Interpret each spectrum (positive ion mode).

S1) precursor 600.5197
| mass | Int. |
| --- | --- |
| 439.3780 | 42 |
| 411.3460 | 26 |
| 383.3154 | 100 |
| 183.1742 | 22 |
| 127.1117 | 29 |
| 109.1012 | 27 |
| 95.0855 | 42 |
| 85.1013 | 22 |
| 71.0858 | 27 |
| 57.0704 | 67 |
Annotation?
triacylglycerol; TG 32:0; C35H66O6; [M+NH4]+. Only the total of carbons and double bonds is known. Observed at 10.5 min.
Fragment ions: 57.0704 = C4H9+; 71.0858 = C5H11+; 85.1013 = C6H13+; 95.0855 = C7H11+; 109.1012 = C8H13+; 127.1117 = C8H15O+; 183.1742 = C12H23O+; 383.3154 = C23H43O4+; 411.3460 = C25H47O4+; 439.3780 = C27H51O4+

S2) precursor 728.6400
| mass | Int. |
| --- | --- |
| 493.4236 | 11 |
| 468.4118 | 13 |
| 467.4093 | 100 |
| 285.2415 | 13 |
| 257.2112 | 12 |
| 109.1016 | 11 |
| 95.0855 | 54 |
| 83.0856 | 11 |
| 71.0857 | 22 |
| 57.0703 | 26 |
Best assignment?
Best ion formula, uncertain: C43H86NO7+. Confidence 0.74. Observed at 9.9 min.
Fragment ions: 57.0703 = C4H9+; 71.0857 = C5H11+; 83.0856 = C6H11+; 95.0855 = C7H11+; 109.1016 = C8H13+; 257.2112 = C15H29O3+; 285.2415 = C17H33O3+; 467.4093 = C29H55O4+

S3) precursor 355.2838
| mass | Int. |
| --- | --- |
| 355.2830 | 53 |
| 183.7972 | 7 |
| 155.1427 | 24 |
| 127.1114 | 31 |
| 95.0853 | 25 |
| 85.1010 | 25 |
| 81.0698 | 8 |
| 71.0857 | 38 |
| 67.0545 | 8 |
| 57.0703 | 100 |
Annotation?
Ion formula C21H39O4+; adduct and structure open. Confidence 1.00. Observed at 10.1 min.
Fragment ions: 57.0703 = C4H9+; 67.0545 = C5H7+; 71.0857 = C5H11+; 81.0698 = C6H9+; 85.1010 = C6H13+; 95.0853 = C7H11+; 127.1114 = C8H15O+; 155.1427 = C10H19O+; 355.2830 = precursor

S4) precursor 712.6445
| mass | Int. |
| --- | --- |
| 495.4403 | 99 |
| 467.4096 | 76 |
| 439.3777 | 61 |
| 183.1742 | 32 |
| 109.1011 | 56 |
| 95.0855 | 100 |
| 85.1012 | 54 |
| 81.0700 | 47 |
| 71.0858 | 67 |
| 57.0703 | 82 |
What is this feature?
Level 3: TG 40:0 | C43H82O6 | [M+NH4]+. Observed at 10.7 min.
Fragment ions: 57.0703 = C4H9+; 71.0858 = C5H11+; 81.0700 = C6H9+; 85.1012 = C6H13+; 95.0855 = C7H11+; 109.1011 = C8H13+; 183.1742 = C12H23O+; 439.3777 = C27H51O4+; 467.4096 = C29H55O4+; 495.4403 = C31H59O4+

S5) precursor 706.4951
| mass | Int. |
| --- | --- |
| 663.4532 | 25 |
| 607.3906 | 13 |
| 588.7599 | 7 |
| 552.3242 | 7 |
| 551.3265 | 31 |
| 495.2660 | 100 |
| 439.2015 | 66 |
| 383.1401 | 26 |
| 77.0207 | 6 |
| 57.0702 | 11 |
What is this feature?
Not annotated. Observed at 10.2 min.

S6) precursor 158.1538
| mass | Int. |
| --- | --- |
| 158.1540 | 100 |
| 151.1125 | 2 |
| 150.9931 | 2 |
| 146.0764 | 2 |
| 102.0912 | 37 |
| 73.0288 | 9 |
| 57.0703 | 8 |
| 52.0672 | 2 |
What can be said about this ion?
Likely formula C9H19NO ([M+H]+, ion C9H20NO+). Confidence 0.94. Observed at 9.9 min.
Ranked candidates for C9H19NO [M+H]+: N,N-dibutylformamide, CCCCN(C=O)CCCC (34%); N-tert-butyl-2,2-dimethylpropanamide, CC(C)(C)NC(=O)C(C)(C)C (6%); other (60%)
Fragment ions: 57.0703 = C4H9+; 102.0912 = C5H12NO+ (C4H8 lost); 158.1540 = precursor

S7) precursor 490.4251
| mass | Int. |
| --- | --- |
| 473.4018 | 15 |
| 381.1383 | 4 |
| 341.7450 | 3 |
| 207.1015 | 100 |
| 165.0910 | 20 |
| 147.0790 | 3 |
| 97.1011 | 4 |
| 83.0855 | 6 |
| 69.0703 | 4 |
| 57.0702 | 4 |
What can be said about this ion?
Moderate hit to alpha-TOCHOPHERYL ACETATE, C(C)(=O)Oc1c(C)c(C)c2c(c1C)CCC(C)(CCCC(C)CCCC(C)CCCC(C)C)O2; C31H52O3 as [M+NH4]+. The formula is firmer than the structure. Chain, branch and double-bond positions are not determined. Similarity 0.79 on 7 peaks. Observed at 10.0 min.
Fragment ions: 57.0702 = C4H9+; 69.0703 = C5H9+; 83.0855 = C6H11+; 97.1011 = C7H13+; 165.0910 = C10H13O2+; 207.1015 = C12H15O3+

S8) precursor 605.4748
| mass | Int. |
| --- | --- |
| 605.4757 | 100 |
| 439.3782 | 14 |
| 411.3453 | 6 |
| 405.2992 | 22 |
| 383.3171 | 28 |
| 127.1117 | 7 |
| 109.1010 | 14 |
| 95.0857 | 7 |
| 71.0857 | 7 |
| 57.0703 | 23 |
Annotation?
Likely formula C35H66O6 ([M+Na]+, ion C35H66NaO6+). Confidence 0.99. Observed at 10.5 min.
Fragment ions: 57.0703 = C4H9+; 71.0857 = C5H11+; 95.0857 = C7H11+; 109.1010 = C8H13+; 127.1117 = C8H15O+; 383.3171 = C23H43O4+; 405.2992 = C23H42NaO4+; 439.3782 = C27H51O4+; 605.4757 = precursor

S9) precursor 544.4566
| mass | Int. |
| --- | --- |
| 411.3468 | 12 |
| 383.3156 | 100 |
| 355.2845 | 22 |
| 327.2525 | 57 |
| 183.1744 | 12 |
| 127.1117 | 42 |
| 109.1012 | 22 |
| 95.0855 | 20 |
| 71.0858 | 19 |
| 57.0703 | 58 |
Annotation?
Likely formula C31H58O6 ([M+NH4]+, ion C31H62NO6+). Confidence 0.95. Observed at 9.9 min.
Fragment ions: 57.0703 = C4H9+; 71.0858 = C5H11+; 95.0855 = C7H11+; 109.1012 = C8H13+; 127.1117 = C8H15O+; 183.1744 = C12H23O+; 327.2525 = C19H35O4+; 355.2845 = C21H39O4+; 383.3156 = C23H43O4+; 411.3468 = C25H47O4+

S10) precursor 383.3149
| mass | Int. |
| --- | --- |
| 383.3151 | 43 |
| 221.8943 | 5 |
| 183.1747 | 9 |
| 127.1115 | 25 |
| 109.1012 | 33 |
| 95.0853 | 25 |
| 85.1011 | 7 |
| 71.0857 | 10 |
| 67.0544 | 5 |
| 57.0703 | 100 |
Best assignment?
Ion formula C23H43O4+; adduct and structure open. May be an in-source fragment. Confidence 0.93. Observed at 9.8 min.
Fragment ions: 57.0703 = C4H9+; 67.0544 = C5H7+; 71.0857 = C5H11+; 85.1011 = C6H13+; 95.0853 = C7H11+; 109.1012 = C8H13+; 127.1115 = C8H15O+; 183.1747 = C12H23O+; 383.3151 = precursor

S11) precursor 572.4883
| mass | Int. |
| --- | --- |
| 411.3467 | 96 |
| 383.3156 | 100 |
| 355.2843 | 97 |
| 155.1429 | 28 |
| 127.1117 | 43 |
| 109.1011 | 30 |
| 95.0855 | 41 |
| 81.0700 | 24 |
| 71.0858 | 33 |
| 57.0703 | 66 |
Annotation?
[M+NH4]+ of TG 30:0, C33H62O6 (rule-based lipid annotation). Sum composition; the individual chains are not resolved. Observed at 10.1 min.
Fragment ions: 57.0703 = C4H9+; 71.0858 = C5H11+; 81.0700 = C6H9+; 95.0855 = C7H11+; 109.1011 = C8H13+; 127.1117 = C8H15O+; 155.1429 = C10H19O+; 355.2843 = C21H39O4+; 383.3156 = C23H43O4+; 411.3467 = C25H47O4+

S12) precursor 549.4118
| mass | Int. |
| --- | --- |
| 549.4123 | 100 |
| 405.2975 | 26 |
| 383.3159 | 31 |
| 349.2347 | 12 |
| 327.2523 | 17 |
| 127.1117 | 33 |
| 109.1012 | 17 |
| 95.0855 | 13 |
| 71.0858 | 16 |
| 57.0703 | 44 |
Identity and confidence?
Likely formula C31H58O6 ([M+Na]+, ion C31H58NaO6+). Confidence 0.99. Observed at 9.8 min.
Fragment ions: 57.0703 = C4H9+; 71.0858 = C5H11+; 95.0855 = C7H11+; 109.1012 = C8H13+; 127.1117 = C8H15O+; 327.2523 = C19H35O4+; 349.2347 = C19H34NaO4+; 383.3159 = C23H43O4+; 405.2975 = C23H42NaO4+; 549.4123 = precursor

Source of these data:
Organism listed for the study: Homo sapiens
Mass spectrometer: Q Exactive
Preparation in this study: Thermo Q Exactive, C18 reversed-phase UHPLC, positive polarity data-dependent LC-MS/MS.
Method: C18 RP-UHPLC, positive mode, Q Exactive
Material: baby formula
Product: Abbot Pro Advance
Data set: FOOD Project - Baby Formula
Tags: metabolomics, gnps, food, baby formula
MassIVE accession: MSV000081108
